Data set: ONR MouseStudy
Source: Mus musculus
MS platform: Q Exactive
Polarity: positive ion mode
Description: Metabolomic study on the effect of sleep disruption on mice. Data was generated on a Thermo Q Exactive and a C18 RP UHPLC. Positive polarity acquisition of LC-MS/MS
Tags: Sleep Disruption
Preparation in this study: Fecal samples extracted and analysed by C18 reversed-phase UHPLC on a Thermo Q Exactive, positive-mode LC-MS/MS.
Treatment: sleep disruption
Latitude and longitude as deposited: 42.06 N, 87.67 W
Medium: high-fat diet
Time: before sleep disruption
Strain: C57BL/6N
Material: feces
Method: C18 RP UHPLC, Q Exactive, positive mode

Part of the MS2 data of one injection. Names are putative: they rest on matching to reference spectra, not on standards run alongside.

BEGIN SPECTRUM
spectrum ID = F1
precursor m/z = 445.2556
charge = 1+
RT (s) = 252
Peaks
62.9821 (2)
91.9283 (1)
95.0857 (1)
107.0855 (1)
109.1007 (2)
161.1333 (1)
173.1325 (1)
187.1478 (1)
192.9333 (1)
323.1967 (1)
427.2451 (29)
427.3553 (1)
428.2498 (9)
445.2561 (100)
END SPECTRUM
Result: Likely formula C24H38O6 ([M+Na]+, ion C24H38NaO6+).
Peak assignments: m/z 109.1007 C8H13+; m/z 161.1333 C12H17+; m/z 323.1967 C20H28NaO2+ loss of C4H10O4; m/z 427.2451 C24H36NaO5+ loss of H2O; m/z 445.2561 precursor

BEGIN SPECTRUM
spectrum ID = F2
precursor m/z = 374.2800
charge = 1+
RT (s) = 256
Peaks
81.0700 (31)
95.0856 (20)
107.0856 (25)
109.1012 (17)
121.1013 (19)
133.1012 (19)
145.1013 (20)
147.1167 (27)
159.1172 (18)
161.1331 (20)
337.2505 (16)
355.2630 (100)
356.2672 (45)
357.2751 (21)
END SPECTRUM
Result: Level 4: C22H35N3O2 | [M+H]+.
Peak assignments: m/z 81.0700 C6H9+; m/z 95.0856 C7H11+; m/z 107.0856 C8H11+; m/z 109.1012 C8H13+; m/z 121.1013 C9H13+; m/z 133.1012 C10H13+; m/z 145.1013 C11H13+; m/z 147.1167 C11H15+; m/z 159.1172 C12H15+; m/z 161.1331 C12H17+; m/z 337.2505 C22H31N3+•; m/z 355.2630 C22H33N3O+•; m/z 357.2751 C22H35N3O+•

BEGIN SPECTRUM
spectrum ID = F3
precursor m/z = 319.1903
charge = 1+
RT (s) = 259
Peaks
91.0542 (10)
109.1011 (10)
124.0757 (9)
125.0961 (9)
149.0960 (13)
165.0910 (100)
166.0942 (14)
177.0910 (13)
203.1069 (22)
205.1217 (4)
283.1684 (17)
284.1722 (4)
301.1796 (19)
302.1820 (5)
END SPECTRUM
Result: Ion formula C19H27O4+; adduct and structure open.
Peak assignments: m/z 91.0542 C7H7+; m/z 109.1011 C8H13+; m/z 125.0961 C8H13O+ loss of C11H14O3; m/z 149.0960 C10H13O+ loss of C9H14O3; m/z 165.0910 C10H13O2+ loss of C9H14O2; m/z 177.0910 C11H13O2+ loss of C8H14O2; m/z 203.1069 C13H15O2+ loss of C6H12O2; m/z 205.1217 C13H17O2+ loss of C6H10O2; m/z 283.1684 C19H23O2+ loss of 2 H2O; m/z 301.1796 C19H25O3+ loss of H2O

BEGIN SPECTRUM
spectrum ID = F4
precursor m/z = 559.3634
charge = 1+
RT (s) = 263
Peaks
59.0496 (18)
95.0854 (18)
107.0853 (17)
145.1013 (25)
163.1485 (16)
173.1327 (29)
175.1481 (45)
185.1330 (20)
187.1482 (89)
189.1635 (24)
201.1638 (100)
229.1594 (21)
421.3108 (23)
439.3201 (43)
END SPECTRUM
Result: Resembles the [M+H]+ spectrum of ilexgeninA (CC1CCC2(C(=O)O)CCC3(C)C(=CCC4C5(C)CCC(O)C(C)(C(=O)O)C5CCC43C)C2C1(C)O, m/z 503.3367); the precursor differs by +C3H4O. That gives C33H50O7 ([M+H]+). Treat the relationship as a lead only.
Peak assignments: m/z 95.0854 C7H11+; m/z 107.0853 C8H11+; m/z 145.1013 C11H13+; m/z 163.1485 C12H19+; m/z 173.1327 C13H17+; m/z 175.1481 C13H19+; m/z 185.1330 C14H17+; m/z 187.1482 C14H19+; m/z 189.1635 C14H21+; m/z 201.1638 C15H21+; m/z 229.1594 C16H21O+; m/z 421.3108 C29H41O2+ loss of C4H10O5; m/z 439.3201 C29H43O3+ loss of C4H8O4

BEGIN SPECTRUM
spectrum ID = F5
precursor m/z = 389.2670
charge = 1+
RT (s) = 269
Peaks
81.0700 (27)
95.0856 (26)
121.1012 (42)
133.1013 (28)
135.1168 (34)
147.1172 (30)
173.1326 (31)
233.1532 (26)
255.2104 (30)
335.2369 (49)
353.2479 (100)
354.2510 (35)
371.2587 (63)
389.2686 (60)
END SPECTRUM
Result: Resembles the [M+H-H2O]+ spectrum of ChenoDeoxyCholic acid (CC(CCC(=O)O)C1CCC2C3C(O)CC4CC(O)CCC4(C)C3CCC12C, m/z 375.2894); the precursor differs by +O -H2. Ion formula C24H37O4+. The formula is firmer than the structure.
Peak assignments: m/z 81.0700 C6H9+; m/z 95.0856 C7H11+; m/z 121.1012 C9H13+; m/z 133.1013 C10H13+; m/z 135.1168 C10H15+; m/z 147.1172 C11H15+; m/z 173.1326 C13H17+; m/z 335.2369 C24H31O+ loss of 3 H2O; m/z 353.2479 C24H33O2+ loss of 2 H2O; m/z 371.2587 C24H35O3+ loss of H2O; m/z 389.2686 precursor

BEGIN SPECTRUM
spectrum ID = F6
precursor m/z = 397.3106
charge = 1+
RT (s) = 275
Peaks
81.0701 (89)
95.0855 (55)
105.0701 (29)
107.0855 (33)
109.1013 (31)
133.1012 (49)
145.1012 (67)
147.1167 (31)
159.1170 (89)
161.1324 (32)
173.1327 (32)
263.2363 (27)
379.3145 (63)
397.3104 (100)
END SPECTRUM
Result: Ion formula C27H41O2+; adduct and structure open. Class: Steroids and steroid derivatives.
Candidates, with the chance of each: 3beta,7alpha-Dihydroxy-5-cholestenoate, CC(CCCC(C)C1CCC2C3C(O)C=C4CC(O)CCC4(C)C3CCC12C)C(=O)O as [M+H-2H2O]+, p=0.22; CC(CCCC(C)C1CCC2C3C=CC4=CC(O)CCC4(C)C3CCC12C)C(=O)O as [M+H-H2O]+, p=0.04; 3beta,4beta-dihydroxycholest-5-en-26-oate, CC(CCCC(C)C1CCC2C3CC=C4C(O)C(O)CCC4(C)C3CCC12C)C(=O)O as [M+H-2H2O]+, p=0.04; not listed, p=0.70
Peak assignments: m/z 81.0701 C6H9+; m/z 95.0855 C7H11+; m/z 105.0701 C8H9+; m/z 107.0855 C8H11+; m/z 109.1013 C8H13+; m/z 133.1012 C10H13+; m/z 145.1012 C11H13+; m/z 147.1167 C11H15+; m/z 159.1170 C12H15+; m/z 161.1324 C12H17+; m/z 173.1327 C13H17+; m/z 263.2363 C18H31O+ loss of C9H10O; m/z 397.3104 precursor

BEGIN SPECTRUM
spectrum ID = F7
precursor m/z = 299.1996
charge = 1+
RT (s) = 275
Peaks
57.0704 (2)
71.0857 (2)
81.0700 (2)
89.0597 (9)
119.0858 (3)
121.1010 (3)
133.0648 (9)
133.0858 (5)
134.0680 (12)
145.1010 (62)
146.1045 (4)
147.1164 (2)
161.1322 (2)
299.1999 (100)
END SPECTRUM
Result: Ion formula C20H27O2+; adduct and structure open.
Candidates, with the chance of each: CC(C)(O)c1ccc2c(c1)CCC1C(C)(C(=O)O)CCCC21C as [M+H-H2O]+, p=0.30; C=C(C)c1ccc2c(c1)CCC1C(C)(C(=O)O)CCCC21C as [M+H]+, p=0.13; C=CCc1ccc2c(c1)CCC1C(C)(C(=O)O)CCCC21C as [M+H]+, p=0.07; C=Cc1c(C)ccc2c1CCC1C(C)(C(=O)O)CCCC21C as [M+H]+ (in silico), p=0.04; not listed, p=0.46
Peak assignments: m/z 119.0858 C9H11+ loss of C11H16O2; m/z 121.1010 C9H13+ loss of C11H14O2; m/z 133.0648 C9H9O+ loss of C11H18O; m/z 145.1010 C11H13+ loss of C9H14O2; m/z 147.1164 C11H15+ loss of C9H12O2; m/z 161.1322 C12H17+ loss of C8H10O2; m/z 299.1999 precursor

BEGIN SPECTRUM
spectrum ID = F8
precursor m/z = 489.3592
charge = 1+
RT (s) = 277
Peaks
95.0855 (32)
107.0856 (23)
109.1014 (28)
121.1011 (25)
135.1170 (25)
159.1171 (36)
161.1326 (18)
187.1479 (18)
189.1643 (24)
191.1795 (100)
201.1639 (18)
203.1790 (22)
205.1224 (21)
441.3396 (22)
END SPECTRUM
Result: Likely formula C30H48O5 ([M+H]+, ion C30H49O5+). Class: Prenol lipids.
Peak assignments: m/z 95.0855 C7H11+; m/z 107.0856 C8H11+; m/z 109.1014 C8H13+; m/z 121.1011 C9H13+; m/z 135.1170 C10H15+; m/z 159.1171 C12H15+; m/z 161.1326 C12H17+; m/z 187.1479 C14H19+; m/z 189.1643 C14H21+; m/z 191.1795 C14H23+; m/z 201.1639 C15H21+; m/z 203.1790 C15H23+; m/z 205.1224 C13H17O2+; m/z 441.3396 C29H45O3+ loss of CH4O2

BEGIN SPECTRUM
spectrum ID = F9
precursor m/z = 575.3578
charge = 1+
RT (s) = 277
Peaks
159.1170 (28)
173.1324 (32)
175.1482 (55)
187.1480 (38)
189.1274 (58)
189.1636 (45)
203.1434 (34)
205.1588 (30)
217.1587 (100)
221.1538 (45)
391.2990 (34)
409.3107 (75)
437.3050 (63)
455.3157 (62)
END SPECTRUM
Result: Likely formula C33H50O8 ([M+H]+, ion C33H51O8+).
Peak assignments: m/z 159.1170 C12H15+; m/z 173.1324 C13H17+; m/z 175.1482 C13H19+; m/z 187.1480 C14H19+; m/z 189.1274 C13H17O+; m/z 189.1636 C14H21+; m/z 203.1434 C14H19O+; m/z 205.1588 C14H21O+; m/z 217.1587 C15H21O+; m/z 221.1538 C14H21O2+; m/z 391.2990 C28H39O+ loss of C5H12O7; m/z 409.3107 C28H41O2+ loss of C5H10O6; m/z 437.3050 C29H41O3+ loss of C4H10O5; m/z 455.3157 C29H43O4+ loss of C4H8O4

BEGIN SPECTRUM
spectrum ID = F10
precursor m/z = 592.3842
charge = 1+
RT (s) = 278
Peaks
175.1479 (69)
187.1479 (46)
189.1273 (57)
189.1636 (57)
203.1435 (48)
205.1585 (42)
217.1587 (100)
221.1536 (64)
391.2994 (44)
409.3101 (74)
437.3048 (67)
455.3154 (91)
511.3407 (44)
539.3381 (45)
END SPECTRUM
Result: Ion formula C33H54NO8+; adduct and structure open.
Peak assignments: m/z 175.1479 C13H19+; m/z 187.1479 C14H19+; m/z 189.1273 C13H17O+; m/z 189.1636 C14H21+; m/z 203.1435 C14H19O+; m/z 205.1585 C14H21O+; m/z 217.1587 C15H21O+; m/z 221.1536 C14H21O2+; m/z 409.3101 C28H41O2+ loss of C5H13NO6; m/z 455.3154 C29H43O4+ loss of C4H11NO4; m/z 511.3407 C32H47O5+ loss of CH7NO3; m/z 539.3381 C33H47O6+ loss of 2 H2O + NH3

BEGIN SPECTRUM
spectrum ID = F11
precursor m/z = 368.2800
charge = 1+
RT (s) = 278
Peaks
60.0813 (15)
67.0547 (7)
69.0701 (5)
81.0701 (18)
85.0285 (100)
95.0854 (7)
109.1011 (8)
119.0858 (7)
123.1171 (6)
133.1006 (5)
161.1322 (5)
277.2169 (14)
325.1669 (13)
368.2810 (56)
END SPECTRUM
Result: Ion formula C21H38NO4+; adduct and structure open.
Peak assignments: m/z 60.0813 C3H10N+; m/z 67.0547 C5H7+; m/z 69.0701 C5H9+; m/z 81.0701 C6H9+; m/z 85.0285 C4H5O2+; m/z 95.0854 C7H11+; m/z 109.1011 C8H13+; m/z 119.0858 C9H11+; m/z 123.1171 C9H15+; m/z 133.1006 C10H13+; m/z 161.1322 C12H17+; m/z 277.2169 C18H29O2+ loss of C3H9NO2; m/z 368.2810 precursor

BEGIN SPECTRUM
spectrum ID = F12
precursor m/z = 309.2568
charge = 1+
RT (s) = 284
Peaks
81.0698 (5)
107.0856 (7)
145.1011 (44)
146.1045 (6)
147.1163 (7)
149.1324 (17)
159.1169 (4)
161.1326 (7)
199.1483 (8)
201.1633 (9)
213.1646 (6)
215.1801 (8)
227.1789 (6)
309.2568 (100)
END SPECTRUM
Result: Ion formula C23H33+; adduct and structure open. May be an in-source fragment.
Peak assignments: m/z 81.0698 C6H9+; m/z 107.0856 C8H11+; m/z 145.1011 C11H13+ loss of C12H20; m/z 147.1163 C11H15+ loss of C12H18; m/z 149.1324 C11H17+ loss of C12H16; m/z 159.1169 C12H15+ loss of C11H18; m/z 161.1326 C12H17+ loss of C11H16; m/z 199.1483 C15H19+ loss of C8H14; m/z 201.1633 C15H21+ loss of C8H12; m/z 213.1646 C16H21+ loss of C7H12; m/z 215.1801 C16H23+ loss of C7H10; m/z 227.1789 C17H23+ loss of C6H10; m/z 309.2568 precursor

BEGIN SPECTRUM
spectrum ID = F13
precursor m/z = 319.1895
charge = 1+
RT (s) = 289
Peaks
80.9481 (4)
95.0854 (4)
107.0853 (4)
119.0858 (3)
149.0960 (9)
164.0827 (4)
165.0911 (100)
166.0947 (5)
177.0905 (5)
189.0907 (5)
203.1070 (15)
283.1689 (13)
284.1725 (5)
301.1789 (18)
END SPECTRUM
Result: Likely formula C19H26O4 ([M+H]+, ion C19H27O4+).
Candidates for C19H26O4 [M+H]+, with the chance of each: Cc1c(C)c2c(c(C)c1O)C=CC(C)(CCCC(C)C(=O)O)O2 (in silico), p=0.11; not listed, p=0.89
Peak assignments: m/z 149.0960 C10H13O+ loss of C9H14O3; m/z 165.0911 C10H13O2+ loss of C9H14O2; m/z 177.0905 C11H13O2+ loss of C8H14O2; m/z 189.0907 C12H13O2+ loss of C7H14O2; m/z 203.1070 C13H15O2+ loss of C6H12O2; m/z 283.1689 C19H23O2+ loss of 2 H2O; m/z 301.1789 C19H25O3+ loss of H2O

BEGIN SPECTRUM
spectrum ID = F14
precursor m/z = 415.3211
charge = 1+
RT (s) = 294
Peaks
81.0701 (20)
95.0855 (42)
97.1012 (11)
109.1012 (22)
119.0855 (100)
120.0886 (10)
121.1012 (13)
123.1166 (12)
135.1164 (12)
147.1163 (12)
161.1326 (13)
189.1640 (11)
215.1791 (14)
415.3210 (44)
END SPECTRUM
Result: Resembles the [M+H-H2O]+ spectrum of Obeticholic acid (CCC1C(O)C2C3CCC(C(C)CCC(=O)O)C3(C)CCC2C2(C)CCC(O)CC12, m/z 403.3207); the precursor differs by +C. Ion formula C27H43O3+. The link is tentative.
Peak assignments: m/z 81.0701 C6H9+; m/z 95.0855 C7H11+; m/z 97.1012 C7H13+; m/z 109.1012 C8H13+; m/z 119.0855 C9H11+; m/z 121.1012 C9H13+; m/z 123.1166 C9H15+; m/z 135.1164 C10H15+; m/z 147.1163 C11H15+; m/z 161.1326 C12H17+; m/z 189.1640 C14H21+; m/z 215.1791 C16H23+; m/z 415.3210 precursor

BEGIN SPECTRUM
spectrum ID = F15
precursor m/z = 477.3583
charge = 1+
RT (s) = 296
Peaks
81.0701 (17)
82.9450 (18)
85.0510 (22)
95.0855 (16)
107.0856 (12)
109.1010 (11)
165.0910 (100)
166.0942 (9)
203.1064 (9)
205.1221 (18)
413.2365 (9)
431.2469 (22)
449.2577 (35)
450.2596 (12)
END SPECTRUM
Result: Likely formula C29H48O5 ([M+H]+, ion C29H49O5+).
Peak assignments: m/z 81.0701 C6H9+; m/z 95.0855 C7H11+; m/z 107.0856 C8H11+; m/z 109.1010 C8H13+; m/z 165.0910 C10H13O2+; m/z 203.1064 C13H15O2+; m/z 205.1221 C13H17O2+

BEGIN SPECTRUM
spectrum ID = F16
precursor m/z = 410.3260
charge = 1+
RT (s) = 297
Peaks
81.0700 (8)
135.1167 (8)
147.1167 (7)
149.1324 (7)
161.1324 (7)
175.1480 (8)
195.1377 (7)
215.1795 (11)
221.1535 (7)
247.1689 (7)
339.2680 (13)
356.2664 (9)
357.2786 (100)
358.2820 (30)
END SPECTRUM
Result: [M+NH4]+ of Deoxycholic acid (C24H40O4); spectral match. CC(CCC(=O)O)C1CCC2C3CCC4CC(O)CCC4(C)C3CC(O)C12C The spectrum does not separate it from ChenoDeoxyCholic acid (CC(CCC(=O)O)C1CCC2C3C(O)CC4CC(O)CCC4(C)C3CCC12C).
Peak assignments: m/z 81.0700 C6H9+; m/z 135.1167 C10H15+; m/z 147.1167 C11H15+; m/z 149.1324 C11H17+; m/z 161.1324 C12H17+; m/z 175.1480 C13H19+; m/z 195.1377 C12H19O2+; m/z 215.1795 C16H23+ loss of C8H21NO4; m/z 221.1535 C14H21O2+ loss of C10H23NO2; m/z 339.2680 C24H35O+ loss of H9NO3; m/z 357.2786 C24H37O2+ loss of 2 H2O + NH3

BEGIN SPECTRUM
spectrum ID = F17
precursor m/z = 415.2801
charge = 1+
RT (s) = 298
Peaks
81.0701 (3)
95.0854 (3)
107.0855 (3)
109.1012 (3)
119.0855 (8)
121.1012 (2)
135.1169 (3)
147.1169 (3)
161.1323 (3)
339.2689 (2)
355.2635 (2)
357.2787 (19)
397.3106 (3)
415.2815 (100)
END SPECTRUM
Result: Ion formula C24H40NaO4+; adduct and structure open.
Peak assignments: m/z 81.0701 C6H9+; m/z 95.0854 C7H11+; m/z 107.0855 C8H11+; m/z 109.1012 C8H13+; m/z 119.0855 C9H11+; m/z 121.1012 C9H13+; m/z 135.1169 C10H15+; m/z 147.1169 C11H15+; m/z 161.1323 C12H17+; m/z 339.2689 C24H35O+ loss of H5NaO3; m/z 415.2815 precursor

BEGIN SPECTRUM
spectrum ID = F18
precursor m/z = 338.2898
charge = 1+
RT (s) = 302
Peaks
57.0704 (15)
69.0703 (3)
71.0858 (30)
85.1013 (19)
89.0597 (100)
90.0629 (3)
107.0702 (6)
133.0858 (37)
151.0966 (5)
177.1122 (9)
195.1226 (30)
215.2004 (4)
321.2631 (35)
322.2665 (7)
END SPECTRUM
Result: Likely formula C17H36O5 ([M+NH4]+, ion C17H40NO5+).
Candidates for C17H36O5 [M+NH4]+, with the chance of each: 2-[2-[2-(2-nonoxyethoxy)ethoxy]ethoxy]ethanol, CCCCCCCCCOCCOCCOCCOCCO, p=0.29; 2-[2-[2-[2-(7-methyloctoxy)ethoxy]ethoxy]ethoxy]ethanol, CC(C)CCCCCCOCCOCCOCCOCCO, p=0.18; 2-[2-[2-[2-(6-methyloctoxy)ethoxy]ethoxy]ethoxy]ethanol, CCC(C)CCCCCOCCOCCOCCOCCO, p=0.09; not listed, p=0.44
Peak assignments: m/z 57.0704 C4H9+; m/z 71.0858 C5H11+; m/z 85.1013 C6H13+; m/z 107.0702 C4H11O3+; m/z 151.0966 C6H15O4+ loss of C11H25NO; m/z 195.1226 C8H19O5+ loss of C9H21N; m/z 321.2631 C17H37O5+ loss of NH3

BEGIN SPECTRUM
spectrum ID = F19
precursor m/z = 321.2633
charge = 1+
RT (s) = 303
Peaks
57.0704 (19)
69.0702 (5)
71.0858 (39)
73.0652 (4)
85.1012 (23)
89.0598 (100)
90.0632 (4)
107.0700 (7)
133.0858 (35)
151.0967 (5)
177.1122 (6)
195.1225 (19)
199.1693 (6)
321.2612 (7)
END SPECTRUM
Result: Likely formula C17H36O5 ([M+H]+, ion C17H37O5+).
Candidates for C17H36O5 [M+H]+, with the chance of each: 2-[2-[2-(2-nonoxyethoxy)ethoxy]ethoxy]ethanol, CCCCCCCCCOCCOCCOCCOCCO, p=0.30; 2-[2-[2-[2-(7-methyloctoxy)ethoxy]ethoxy]ethoxy]ethanol, CC(C)CCCCCCOCCOCCOCCOCCO, p=0.04; not listed, p=0.66
Peak assignments: m/z 57.0704 C4H9+; m/z 69.0702 C5H9+; m/z 71.0858 C5H11+; m/z 85.1012 C6H13+; m/z 107.0700 C4H11O3+; m/z 151.0967 C6H15O4+ loss of C11H22O; m/z 195.1225 C8H19O5+ loss of C9H18; m/z 321.2612 precursor

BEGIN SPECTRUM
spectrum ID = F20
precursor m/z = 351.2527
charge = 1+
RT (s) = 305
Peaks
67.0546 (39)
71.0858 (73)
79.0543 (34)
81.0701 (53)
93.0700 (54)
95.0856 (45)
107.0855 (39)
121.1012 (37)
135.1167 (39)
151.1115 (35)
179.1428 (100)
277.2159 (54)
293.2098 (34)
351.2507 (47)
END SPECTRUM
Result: Ion formula C21H35O4+; adduct and structure open.
Peak assignments: m/z 67.0546 C5H7+; m/z 71.0858 C5H11+; m/z 79.0543 C6H7+; m/z 81.0701 C6H9+; m/z 93.0700 C7H9+; m/z 95.0856 C7H11+; m/z 107.0855 C8H11+; m/z 121.1012 C9H13+; m/z 135.1167 C10H15+; m/z 151.1115 C10H15O+; m/z 179.1428 C12H19O+ loss of C9H16O3; m/z 277.2159 C18H29O2+ loss of C3H6O2; m/z 293.2098 C18H29O3+ loss of C3H6O; m/z 351.2507 precursor

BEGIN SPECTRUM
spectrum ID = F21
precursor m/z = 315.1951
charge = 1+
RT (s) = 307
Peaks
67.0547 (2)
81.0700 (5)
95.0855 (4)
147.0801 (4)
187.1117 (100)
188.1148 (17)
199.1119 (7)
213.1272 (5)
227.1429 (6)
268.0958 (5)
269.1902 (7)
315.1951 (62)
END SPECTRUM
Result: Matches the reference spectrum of 1,4a-dimethyl-9-oxo-7-propan-2-yl-3,4,10,10a-tetrahydro-2H-phenanthrene-1-carboxylic acid. Formula C20H26O3, ion [M+H]+, structure CC(C)c1ccc2c(c1)C(=O)CC1C(C)(C(=O)O)CCCC21C.
Peak assignments: m/z 147.0801 C10H11O+ loss of C10H16O2; m/z 187.1117 C13H15O+ loss of C7H12O2; m/z 199.1119 C14H15O+ loss of C6H12O2; m/z 213.1272 C15H17O+ loss of C5H10O2; m/z 227.1429 C16H19O+ loss of C4H8O2; m/z 269.1902 C19H25O+ loss of CH2O2; m/z 315.1951 precursor

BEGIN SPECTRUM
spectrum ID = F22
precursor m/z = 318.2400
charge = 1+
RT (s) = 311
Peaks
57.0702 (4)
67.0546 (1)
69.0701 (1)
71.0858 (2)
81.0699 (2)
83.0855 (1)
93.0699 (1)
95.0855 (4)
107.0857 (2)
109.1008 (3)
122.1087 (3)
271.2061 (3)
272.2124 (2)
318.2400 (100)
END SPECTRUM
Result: Ion formula C18H33NNaO2+; adduct and structure open. This ion alone may not settle the call.
Peak assignments: m/z 57.0702 C4H9+; m/z 67.0546 C5H7+; m/z 69.0701 C5H9+; m/z 71.0858 C5H11+; m/z 81.0699 C6H9+; m/z 83.0855 C6H11+; m/z 93.0699 C7H9+; m/z 95.0855 C7H11+; m/z 107.0857 C8H11+; m/z 109.1008 C8H13+; m/z 318.2400 precursor

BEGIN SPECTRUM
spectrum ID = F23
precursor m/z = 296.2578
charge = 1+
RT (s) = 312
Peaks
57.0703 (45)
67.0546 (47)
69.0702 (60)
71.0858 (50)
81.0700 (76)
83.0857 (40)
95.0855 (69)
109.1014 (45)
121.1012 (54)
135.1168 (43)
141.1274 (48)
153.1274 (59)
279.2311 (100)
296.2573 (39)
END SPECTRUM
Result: Ion formula C18H34NO2+; adduct and structure open.
Peak assignments: m/z 57.0703 C4H9+; m/z 67.0546 C5H7+; m/z 69.0702 C5H9+; m/z 71.0858 C5H11+; m/z 81.0700 C6H9+; m/z 83.0857 C6H11+; m/z 95.0855 C7H11+; m/z 109.1014 C8H13+ loss of C10H21NO2; m/z 121.1012 C9H13+ loss of C9H21NO2; m/z 135.1168 C10H15+ loss of C8H19NO2; m/z 141.1274 C9H17O+ loss of C9H17NO; m/z 153.1274 C10H17O+ loss of C8H17NO; m/z 279.2311 C18H31O2+ loss of NH3; m/z 296.2573 precursor

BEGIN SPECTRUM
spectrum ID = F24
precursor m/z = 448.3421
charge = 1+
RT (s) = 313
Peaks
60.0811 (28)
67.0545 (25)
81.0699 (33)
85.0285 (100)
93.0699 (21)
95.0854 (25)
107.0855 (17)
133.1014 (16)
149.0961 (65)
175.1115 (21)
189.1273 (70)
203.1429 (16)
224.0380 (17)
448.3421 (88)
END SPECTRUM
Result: [M+H]+ of C27H45NO4. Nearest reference: CAR 20:4; the fit is partial.
Peak assignments: m/z 60.0811 C3H10N+; m/z 67.0545 C5H7+; m/z 81.0699 C6H9+; m/z 85.0285 C4H5O2+; m/z 93.0699 C7H9+; m/z 95.0854 C7H11+; m/z 107.0855 C8H11+; m/z 133.1014 C10H13+; m/z 149.0961 C10H13O+; m/z 448.3421 precursor

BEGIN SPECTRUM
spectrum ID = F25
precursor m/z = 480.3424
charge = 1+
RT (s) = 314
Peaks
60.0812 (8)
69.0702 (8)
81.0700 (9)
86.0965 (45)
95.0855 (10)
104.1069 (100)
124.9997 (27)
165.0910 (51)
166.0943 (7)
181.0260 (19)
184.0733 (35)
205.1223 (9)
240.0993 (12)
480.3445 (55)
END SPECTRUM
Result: Likely formula C24H50NO6P ([M+H]+, ion C24H51NO6P+).
Peak assignments: m/z 60.0812 C3H10N+; m/z 69.0702 C5H9+; m/z 81.0700 C6H9+; m/z 86.0965 C5H12N+; m/z 95.0855 C7H11+; m/z 104.1069 C5H14NO+; m/z 124.9997 C2H6O4P+; m/z 165.0910 C10H13O2+; m/z 181.0260 C5H10O5P+; m/z 184.0733 C5H15NO4P+; m/z 205.1223 C13H17O2+; m/z 240.0993 C8H19NO5P+; m/z 480.3445 precursor

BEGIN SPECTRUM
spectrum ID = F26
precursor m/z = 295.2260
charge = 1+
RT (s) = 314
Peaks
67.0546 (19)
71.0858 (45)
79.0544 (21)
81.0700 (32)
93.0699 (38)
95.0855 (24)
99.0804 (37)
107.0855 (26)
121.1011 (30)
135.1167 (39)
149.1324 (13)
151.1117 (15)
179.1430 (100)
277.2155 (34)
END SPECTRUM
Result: Lipid FA 18:3;O (C18H30O3, [M+H]+), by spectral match.
Peak assignments: m/z 67.0546 C5H7+; m/z 71.0858 C5H11+; m/z 79.0544 C6H7+; m/z 81.0700 C6H9+; m/z 93.0699 C7H9+; m/z 95.0855 C7H11+; m/z 99.0804 C6H11O+ loss of C12H20O2; m/z 107.0855 C8H11+ loss of C10H20O3; m/z 121.1011 C9H13+ loss of C9H18O3; m/z 135.1167 C10H15+ loss of C8H16O3; m/z 149.1324 C11H17+ loss of C7H14O3; m/z 151.1117 C10H15O+ loss of C8H16O2; m/z 179.1430 C12H19O+ loss of C6H12O2; m/z 277.2155 C18H29O2+ loss of H2O

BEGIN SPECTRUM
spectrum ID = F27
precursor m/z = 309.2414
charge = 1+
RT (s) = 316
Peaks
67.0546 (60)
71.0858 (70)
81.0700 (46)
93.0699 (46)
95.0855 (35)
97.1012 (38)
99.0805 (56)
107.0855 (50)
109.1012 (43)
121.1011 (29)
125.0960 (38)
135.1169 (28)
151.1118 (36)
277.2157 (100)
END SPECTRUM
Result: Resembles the [M+H-H2O]+ spectrum of FA 18:1;O methyl ester (m/z 295.2632); the precursor differs by +O -H2. Ion formula C19H33O3+. Probably CH2 oxidized to a carbonyl; the site is not known. The formula is firmer than the structure.
Peak assignments: m/z 67.0546 C5H7+; m/z 71.0858 C5H11+; m/z 81.0700 C6H9+; m/z 93.0699 C7H9+; m/z 95.0855 C7H11+; m/z 97.1012 C7H13+; m/z 99.0805 C6H11O+; m/z 107.0855 C8H11+; m/z 109.1012 C8H13+; m/z 121.1011 C9H13+ loss of C10H20O3; m/z 125.0960 C8H13O+ loss of C11H20O2; m/z 135.1169 C10H15+ loss of C9H18O3; m/z 151.1118 C10H15O+ loss of C9H18O2; m/z 277.2157 C18H29O2+ loss of CH4O

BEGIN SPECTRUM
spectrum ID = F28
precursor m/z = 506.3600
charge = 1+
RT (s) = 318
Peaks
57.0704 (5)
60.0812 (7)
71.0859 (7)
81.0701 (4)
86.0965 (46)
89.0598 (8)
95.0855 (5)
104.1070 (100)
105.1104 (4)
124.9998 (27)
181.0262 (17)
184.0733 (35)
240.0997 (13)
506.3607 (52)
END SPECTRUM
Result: Likely formula C26H52NO6P ([M+H]+, ion C26H53NO6P+). Class: Glycerophospholipids.
Peak assignments: m/z 57.0704 C4H9+; m/z 60.0812 C3H10N+; m/z 71.0859 C5H11+; m/z 81.0701 C6H9+; m/z 86.0965 C5H12N+; m/z 95.0855 C7H11+; m/z 104.1070 C5H14NO+; m/z 124.9998 C2H6O4P+; m/z 181.0262 C5H10O5P+; m/z 184.0733 C5H15NO4P+; m/z 240.0997 C8H19NO5P+; m/z 506.3607 precursor

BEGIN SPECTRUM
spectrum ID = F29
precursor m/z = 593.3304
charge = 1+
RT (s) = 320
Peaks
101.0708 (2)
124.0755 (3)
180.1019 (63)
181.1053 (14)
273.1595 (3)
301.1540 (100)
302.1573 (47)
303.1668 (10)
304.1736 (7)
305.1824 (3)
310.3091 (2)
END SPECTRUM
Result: Ion formula C33H45N4O6+; adduct and structure open.
Peak assignments: m/z 180.1019 C10H14NO2+; m/z 301.1540 C17H21N2O3+; m/z 303.1668 C12H23N4O5+

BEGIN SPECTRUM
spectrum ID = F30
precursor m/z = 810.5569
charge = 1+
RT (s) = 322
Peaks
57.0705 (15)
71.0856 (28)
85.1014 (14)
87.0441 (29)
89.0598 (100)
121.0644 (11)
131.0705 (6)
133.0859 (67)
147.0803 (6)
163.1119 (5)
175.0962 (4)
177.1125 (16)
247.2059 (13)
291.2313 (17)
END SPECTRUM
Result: Likely formula C41H76O14 ([M+NH4]+, ion C41H80NO14+). Class: Phenol ethers.
Candidates for C41H76O14 [M+NH4]+, with the chance of each: CCCCCCCCCc1ccc(OCCOCCOCCOCCOCCOCCOCCOCCOCCOCCOCCOCCOCCO)cc1, p=0.46; CCCCCCC(C)(C)c1ccc(OCCOCCOCCOCCOCCOCCOCCOCCOCCOCCOCCOCCOCCO)cc1, p=0.07; CCC(C)CCC(CC)c1ccc(OCCOCCOCCOCCOCCOCCOCCOCCOCCOCCOCCOCCOCCO)cc1, p=0.05; CCCCCC(C)(CC)c1ccc(OCCOCCOCCOCCOCCOCCOCCOCCOCCOCCOCCOCCOCCO)cc1, p=0.04; not listed, p=0.38
Peak assignments: m/z 57.0705 C4H9+; m/z 71.0856 C5H11+; m/z 85.1014 C6H13+; m/z 87.0441 C4H7O2+; m/z 89.0598 C4H9O2+; m/z 121.0644 C8H9O+; m/z 131.0705 C6H11O3+; m/z 133.0859 C6H13O3+; m/z 147.0803 C10H11O+; m/z 163.1119 C11H15O+; m/z 175.0962 C8H15O4+; m/z 177.1125 C8H17O4+; m/z 247.2059 C17H27O+; m/z 291.2313 C19H31O2+

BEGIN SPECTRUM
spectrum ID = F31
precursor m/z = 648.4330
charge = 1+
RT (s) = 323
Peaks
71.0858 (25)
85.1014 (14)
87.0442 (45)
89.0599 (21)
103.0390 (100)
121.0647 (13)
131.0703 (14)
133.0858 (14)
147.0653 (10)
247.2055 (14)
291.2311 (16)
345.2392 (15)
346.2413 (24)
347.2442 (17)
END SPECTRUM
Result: Likely formula C33H58O11 ([M+NH4]+, ion C33H62NO11+).
Candidates for C33H58O11 [M+NH4]+, with the chance of each: CCCCCCCCCc1ccc(OCCOCCOCCOCCOCCOCCOCCOCCOCC(=O)O)cc1 (in silico), p=0.11; CCC(C)CCC(CC)c1ccc(OCCOCCOCCOCCOCCOCCOCCOCCOCC(=O)O)cc1, p=0.05; not listed, p=0.84
Peak assignments: m/z 71.0858 C5H11+; m/z 85.1014 C6H13+; m/z 87.0442 C4H7O2+; m/z 89.0599 C4H9O2+; m/z 103.0390 C4H7O3+; m/z 121.0647 C8H9O+; m/z 131.0703 C6H11O3+; m/z 133.0858 C6H13O3+; m/z 147.0653 C6H11O4+; m/z 247.2055 C17H27O+; m/z 291.2311 C19H31O2+; m/z 347.2442 C18H35O6+

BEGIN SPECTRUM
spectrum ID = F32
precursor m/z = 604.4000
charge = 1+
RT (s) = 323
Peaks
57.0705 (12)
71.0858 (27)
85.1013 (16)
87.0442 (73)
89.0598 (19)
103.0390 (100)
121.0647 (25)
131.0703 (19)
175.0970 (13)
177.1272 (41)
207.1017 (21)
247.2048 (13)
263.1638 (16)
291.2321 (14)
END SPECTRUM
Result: Likely formula C31H54O10 ([M+NH4]+, ion C31H58NO10+).
Peak assignments: m/z 57.0705 C4H9+; m/z 71.0858 C5H11+; m/z 85.1013 C6H13+; m/z 87.0442 C4H7O2+; m/z 89.0598 C4H9O2+; m/z 103.0390 C4H7O3+; m/z 121.0647 C8H9O+; m/z 131.0703 C6H11O3+; m/z 175.0970 C8H15O4+; m/z 177.1272 C12H17O+; m/z 207.1017 C12H15O3+; m/z 247.2048 C17H27O+; m/z 263.1638 C16H23O3+; m/z 291.2321 C19H31O2+

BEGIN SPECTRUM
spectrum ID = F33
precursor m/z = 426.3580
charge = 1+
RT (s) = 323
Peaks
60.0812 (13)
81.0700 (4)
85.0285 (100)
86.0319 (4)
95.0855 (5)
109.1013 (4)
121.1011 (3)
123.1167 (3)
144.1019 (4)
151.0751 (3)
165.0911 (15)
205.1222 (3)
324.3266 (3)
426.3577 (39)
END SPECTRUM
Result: Ion formula C25H48NO4+; adduct and structure open.
Peak assignments: m/z 60.0812 C3H10N+; m/z 85.0285 C4H5O2+; m/z 95.0855 C7H11+; m/z 165.0911 C10H13O2+; m/z 426.3577 precursor
